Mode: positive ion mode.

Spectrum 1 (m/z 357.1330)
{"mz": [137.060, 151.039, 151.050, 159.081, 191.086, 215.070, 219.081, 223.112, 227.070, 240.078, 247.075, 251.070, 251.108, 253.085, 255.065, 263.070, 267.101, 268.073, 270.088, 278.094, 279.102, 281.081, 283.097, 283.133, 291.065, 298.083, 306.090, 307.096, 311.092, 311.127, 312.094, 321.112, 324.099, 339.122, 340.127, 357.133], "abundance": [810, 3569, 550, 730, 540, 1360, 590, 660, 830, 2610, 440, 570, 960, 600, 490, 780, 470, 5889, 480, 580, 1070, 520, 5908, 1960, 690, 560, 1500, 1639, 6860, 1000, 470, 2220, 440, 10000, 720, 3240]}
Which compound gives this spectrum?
The ion is C20H21O6+. Estimated probability 1.00. Collision energy 27.5.
Peak formulas, by exact mass: m/z 357.133 C20H21O6+ precursor; m/z 339.122 C20H19O5+ (H2O lost); m/z 321.112 C20H17O4+ (2 H2O lost); m/z 311.092 C18H15O5+ (C2H6O lost); m/z 307.096 C19H15O4+ (CH6O2 lost); m/z 306.090 C19H14O4+•; m/z 291.065 C18H11O4+ (C2H10O2 lost); m/z 283.133 C18H19O3+ (C2H2O3 lost); m/z 283.097 C17H15O4+ (C3H6O2 lost); m/z 281.081 C17H13O4+ (C3H8O2 lost); m/z 279.102 C18H15O3+ (C2H6O3 lost); m/z 268.073 C16H12O4+•; m/z 263.070 C17H11O3+ (C3H10O3 lost); m/z 255.065 C15H11O4+; m/z 251.108 C17H15O2+; m/z 251.070 C16H11O3+; m/z 247.075 C17H11O2+; m/z 240.078 C15H12O3+•; m/z 227.070 C14H11O3+; m/z 223.112 C16H15O+; m/z 219.081 C16H11O+; m/z 215.070 C13H11O3+; m/z 191.086 C15H11+; m/z 159.081 C11H11O+; m/z 151.039 C8H7O3+; m/z 137.060 C8H9O2+

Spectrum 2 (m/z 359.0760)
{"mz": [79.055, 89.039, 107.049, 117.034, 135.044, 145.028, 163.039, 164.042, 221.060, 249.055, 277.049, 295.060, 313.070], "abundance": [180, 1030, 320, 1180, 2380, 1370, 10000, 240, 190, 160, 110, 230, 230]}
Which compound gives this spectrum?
Best ion formula, uncertain: C18H15O8+. Estimated probability 0.74. Collision energy 27.5.
Peak formulas, by exact mass: m/z 163.039 C9H7O3+; m/z 145.028 C9H5O2+; m/z 135.044 C8H7O2+; m/z 117.034 C8H5O+; m/z 89.039 C7H5+

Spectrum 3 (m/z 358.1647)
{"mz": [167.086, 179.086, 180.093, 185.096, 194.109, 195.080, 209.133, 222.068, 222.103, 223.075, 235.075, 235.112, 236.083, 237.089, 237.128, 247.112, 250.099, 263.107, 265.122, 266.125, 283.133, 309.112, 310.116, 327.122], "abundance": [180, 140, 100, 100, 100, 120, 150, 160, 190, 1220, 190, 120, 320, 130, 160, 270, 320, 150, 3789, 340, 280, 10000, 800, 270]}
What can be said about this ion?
The ion is C20H24NO5+. Estimated probability 0.97. Collision energy 27.5.
Peak formulas, by exact mass: m/z 309.112 C19H17O4+ (CH7NO lost); m/z 265.122 C18H17O2+ (C2H7NO3 lost); m/z 223.075 C15H11O2+

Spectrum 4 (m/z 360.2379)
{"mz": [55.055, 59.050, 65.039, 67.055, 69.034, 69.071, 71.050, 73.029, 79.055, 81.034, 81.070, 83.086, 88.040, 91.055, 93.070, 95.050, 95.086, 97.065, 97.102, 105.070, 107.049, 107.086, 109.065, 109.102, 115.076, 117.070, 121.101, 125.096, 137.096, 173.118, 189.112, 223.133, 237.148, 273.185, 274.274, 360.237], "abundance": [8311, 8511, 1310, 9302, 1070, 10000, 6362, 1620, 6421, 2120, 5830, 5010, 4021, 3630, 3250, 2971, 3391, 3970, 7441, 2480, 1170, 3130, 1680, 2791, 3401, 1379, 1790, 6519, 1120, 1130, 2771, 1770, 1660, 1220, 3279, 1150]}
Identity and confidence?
The ion is C18H34NO6+. Estimated probability 1.00. Collision energy 27.5.
Peak formulas, by exact mass: m/z 360.237 C18H34NO6+ precursor; m/z 189.112 C9H17O4+; m/z 173.118 C9H17O3+; m/z 137.096 C9H13O+; m/z 125.096 C8H13O+; m/z 121.101 C9H13+; m/z 117.070 C9H9+; m/z 115.076 C6H11O2+; m/z 109.102 C8H13+; m/z 109.065 C7H9O+; m/z 107.086 C8H11+; m/z 107.049 C7H7O+; m/z 105.070 C8H9+; m/z 97.102 C7H13+; m/z 97.065 C6H9O+; m/z 95.086 C7H11+; m/z 95.050 C6H7O+; m/z 93.070 C7H9+; m/z 91.055 C7H7+; m/z 83.086 C6H11+; m/z 81.070 C6H9+; m/z 81.034 C5H5O+; m/z 79.055 C6H7+; m/z 73.029 C3H5O2+; m/z 71.050 C4H7O+; m/z 69.071 C5H9+; m/z 69.034 C4H5O+; m/z 67.055 C5H7+; m/z 65.039 C5H5+; m/z 59.050 C3H7O+; m/z 55.055 C4H7+

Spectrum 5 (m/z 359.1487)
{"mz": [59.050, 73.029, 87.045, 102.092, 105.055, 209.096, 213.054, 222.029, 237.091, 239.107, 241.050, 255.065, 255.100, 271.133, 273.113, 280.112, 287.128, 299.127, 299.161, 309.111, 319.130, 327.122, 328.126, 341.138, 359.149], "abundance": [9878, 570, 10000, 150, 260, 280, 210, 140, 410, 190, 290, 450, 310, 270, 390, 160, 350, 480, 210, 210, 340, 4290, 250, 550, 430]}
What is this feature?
The ion is C20H23O6+. Estimated probability 0.96. Collision energy 27.5.
Peak formulas, by exact mass: m/z 359.149 C20H23O6+ precursor; m/z 341.138 C20H21O5+ (H2O lost); m/z 327.122 C19H19O5+ (CH4O lost); m/z 255.065 C15H11O4+; m/z 237.091 C16H13O2+; m/z 87.045 C4H7O2+; m/z 73.029 C3H5O2+; m/z 59.050 C3H7O+

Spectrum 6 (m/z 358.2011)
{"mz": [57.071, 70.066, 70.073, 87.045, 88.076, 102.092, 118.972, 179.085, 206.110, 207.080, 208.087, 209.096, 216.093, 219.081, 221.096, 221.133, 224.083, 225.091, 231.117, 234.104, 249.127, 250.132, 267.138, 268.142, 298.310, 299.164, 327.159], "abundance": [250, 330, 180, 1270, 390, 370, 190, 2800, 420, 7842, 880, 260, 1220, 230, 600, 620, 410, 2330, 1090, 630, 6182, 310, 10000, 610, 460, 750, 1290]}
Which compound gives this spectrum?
The ion is C21H28NO4+. Estimated probability 0.91. Collision energy 27.5.
Peak formulas, by exact mass: m/z 327.159 C20H23O4+ (CH5N lost); m/z 299.164 C19H23O3+ (C2H5NO lost); m/z 267.138 C18H19O2+ (C3H9NO2 lost); m/z 249.127 C18H17O+; m/z 231.117 C18H15+; m/z 225.091 C15H13O2+; m/z 221.133 C17H17+; m/z 179.085 C14H11+; m/z 87.045 C4H7O2+

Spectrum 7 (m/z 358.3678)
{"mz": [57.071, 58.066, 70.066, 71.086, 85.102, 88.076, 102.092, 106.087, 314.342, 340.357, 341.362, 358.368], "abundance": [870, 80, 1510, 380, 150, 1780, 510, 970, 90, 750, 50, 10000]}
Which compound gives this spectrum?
The ion is C22H48NO2+. Estimated probability 1.00. Collision energy 27.5.
Peak formulas, by exact mass: m/z 358.368 C22H48NO2+ precursor; m/z 340.357 C22H46NO+ (H2O lost); m/z 314.342 C20H44NO+ (C2H4O lost); m/z 85.102 C6H13+; m/z 71.086 C5H11+; m/z 57.071 C4H9+

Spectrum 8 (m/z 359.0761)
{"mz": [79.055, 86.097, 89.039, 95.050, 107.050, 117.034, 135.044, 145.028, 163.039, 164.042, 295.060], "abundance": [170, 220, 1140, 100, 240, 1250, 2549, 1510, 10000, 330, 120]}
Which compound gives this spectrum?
Best ion formula, uncertain: C18H15O8+. Estimated probability 0.74. Collision energy 27.5.
Peak formulas, by exact mass: m/z 163.039 C9H7O3+; m/z 145.028 C9H5O2+; m/z 135.044 C8H7O2+; m/z 117.034 C8H5O+; m/z 89.039 C7H5+

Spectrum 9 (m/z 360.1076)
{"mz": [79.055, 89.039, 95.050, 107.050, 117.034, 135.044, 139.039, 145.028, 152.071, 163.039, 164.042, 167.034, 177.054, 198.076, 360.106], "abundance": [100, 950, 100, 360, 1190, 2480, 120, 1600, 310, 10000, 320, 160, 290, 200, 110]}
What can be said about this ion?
The ion is C18H18NO7+. Likely class: Carboxylic acids and derivatives. Estimated probability 1.00. Collision energy 27.5.
Peak formulas, by exact mass: m/z 360.106 C18H18NO7+ precursor; m/z 163.039 C9H7O3+; m/z 145.028 C9H5O2+; m/z 135.044 C8H7O2+; m/z 117.034 C8H5O+; m/z 89.039 C7H5+

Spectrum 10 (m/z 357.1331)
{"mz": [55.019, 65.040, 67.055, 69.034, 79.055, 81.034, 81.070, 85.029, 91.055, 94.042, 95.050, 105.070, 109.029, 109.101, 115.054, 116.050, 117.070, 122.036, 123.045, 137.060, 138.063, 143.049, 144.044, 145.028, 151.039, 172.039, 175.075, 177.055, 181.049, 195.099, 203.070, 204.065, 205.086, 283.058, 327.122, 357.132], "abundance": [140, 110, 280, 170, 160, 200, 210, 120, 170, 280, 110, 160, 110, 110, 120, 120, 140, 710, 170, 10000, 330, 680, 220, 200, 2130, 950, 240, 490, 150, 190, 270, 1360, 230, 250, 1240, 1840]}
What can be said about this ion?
The ion is C20H21O6+. Estimated probability 1.00. Collision energy 27.5.
Peak formulas, by exact mass: m/z 357.132 C20H21O6+ precursor; m/z 177.055 C10H9O3+; m/z 151.039 C8H7O3+; m/z 143.049 C10H7O+; m/z 137.060 C8H9O2+
Possible structures (probability): 30% Pluviatilol, COc1cc(C2OCC3C(c4ccc5c(c4)OCO5)OCC23)ccc1O as [M+H]+; 22% 6-hydroxypinoresinol, COc1cc(C2OCC3C2COC3(O)c2ccc(O)c(OC)c2)ccc1O as [M+H-H2O]+; 8% 4alpha-hydroxypinoresinol, COc1cc(C2OC(O)C3C(c4ccc(O)c(OC)c4)OCC23)ccc1O as [M+H-H2O]+; 5% COc1cc(C2OCC3(OC3c3ccc(O)c(OC)c3)C2CO)ccc1O as [M+H-H2O]+; 35% other

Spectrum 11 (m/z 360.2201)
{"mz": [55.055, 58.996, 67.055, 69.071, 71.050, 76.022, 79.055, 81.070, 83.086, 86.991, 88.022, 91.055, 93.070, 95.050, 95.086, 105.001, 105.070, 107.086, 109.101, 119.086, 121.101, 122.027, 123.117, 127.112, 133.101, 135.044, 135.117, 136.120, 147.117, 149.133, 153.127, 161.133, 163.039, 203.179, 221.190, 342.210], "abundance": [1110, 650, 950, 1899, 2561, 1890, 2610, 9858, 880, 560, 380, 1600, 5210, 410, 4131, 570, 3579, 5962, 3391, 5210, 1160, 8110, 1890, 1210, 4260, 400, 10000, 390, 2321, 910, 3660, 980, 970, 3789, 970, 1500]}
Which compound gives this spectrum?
Likely formula C18H33NO4S ([M+H]+, ion C18H34NO4S+). Likely class: Prenol lipids. Estimated probability 0.99. Collision energy 27.5.
Peak formulas, by exact mass: m/z 342.210 C18H32NO3S+ (H2O lost); m/z 221.190 C15H25O+; m/z 203.179 C15H23+; m/z 163.039 C9H7O3+; m/z 161.133 C12H17+; m/z 153.127 C10H17O+; m/z 149.133 C11H17+; m/z 147.117 C11H15+; m/z 135.117 C10H15+; m/z 135.044 C8H7O2+; m/z 133.101 C10H13+; m/z 127.112 C8H15O+; m/z 123.117 C9H15+; m/z 122.027 C3H8NO2S+; m/z 121.101 C9H13+; m/z 119.086 C9H11+; m/z 109.101 C8H13+; m/z 107.086 C8H11+; m/z 105.070 C8H9+; m/z 105.001 C3H5O2S+; m/z 95.086 C7H11+; m/z 95.050 C6H7O+; m/z 93.070 C7H9+; m/z 91.055 C7H7+; m/z 86.991 C3H3OS+; m/z 83.086 C6H11+; m/z 81.070 C6H9+; m/z 79.055 C6H7+; m/z 76.022 C2H6NS+; m/z 71.050 C4H7O+; m/z 69.071 C5H9+; m/z 67.055 C5H7+; m/z 58.996 C2H3S+; m/z 55.055 C4H7+
Possible structures for C18H33NO4S [M+H]+ (probability): 14% CC(=CCSCC(N)C(=O)O)CCC=C(C)CCC(O)C(C)(C)O (in silico); 86% other

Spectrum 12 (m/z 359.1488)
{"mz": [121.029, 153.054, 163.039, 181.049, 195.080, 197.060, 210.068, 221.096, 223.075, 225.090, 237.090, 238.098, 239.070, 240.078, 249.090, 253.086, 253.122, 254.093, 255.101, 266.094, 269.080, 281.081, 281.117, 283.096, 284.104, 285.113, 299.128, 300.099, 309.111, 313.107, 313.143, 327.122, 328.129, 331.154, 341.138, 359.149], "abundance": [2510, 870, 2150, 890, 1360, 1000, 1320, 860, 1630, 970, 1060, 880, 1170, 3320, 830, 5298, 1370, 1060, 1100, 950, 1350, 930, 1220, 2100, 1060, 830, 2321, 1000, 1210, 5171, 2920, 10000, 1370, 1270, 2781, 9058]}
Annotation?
Likely formula C20H22O6 ([M+H]+, ion C20H23O6+). Likely class: 2-arylbenzofuran flavonoids. Estimated probability 0.97. Collision energy 27.5.
Peak formulas, by exact mass: m/z 359.149 C20H23O6+ precursor; m/z 341.138 C20H21O5+ (H2O lost); m/z 331.154 C19H23O5+ (CO lost); m/z 327.122 C19H19O5+ (CH4O lost); m/z 313.143 C19H21O4+ (CH2O2 lost); m/z 313.107 C18H17O5+ (C2H6O lost); m/z 300.099 C17H16O5+•; m/z 299.128 C18H19O4+ (C2H4O2 lost); m/z 285.113 C17H17O4+ (C3H6O2 lost); m/z 284.104 C17H16O4+•; m/z 283.096 C17H15O4+ (C3H8O2 lost); m/z 281.117 C18H17O3+ (C2H6O3 lost); m/z 281.081 C17H13O4+ (C3H10O2 lost); m/z 269.080 C16H13O4+ (C4H10O2 lost); m/z 253.122 C17H17O2+; m/z 253.086 C16H13O3+; m/z 240.078 C15H12O3+•; m/z 239.070 C15H11O3+; m/z 223.075 C15H11O2+; m/z 221.096 C16H13O+; m/z 210.068 C14H10O2+•; m/z 197.060 C13H9O2+; m/z 195.080 C14H11O+; m/z 181.049 C9H9O4+; m/z 163.039 C9H7O3+; m/z 153.054 C8H9O3+; m/z 121.029 C7H5O2+
Possible structures for C20H22O6 [M+H]+ (probability): 44% COc1cc(-c2cc3cc(CCCO)cc(OC)c3o2)cc(OC)c1O; 56% other
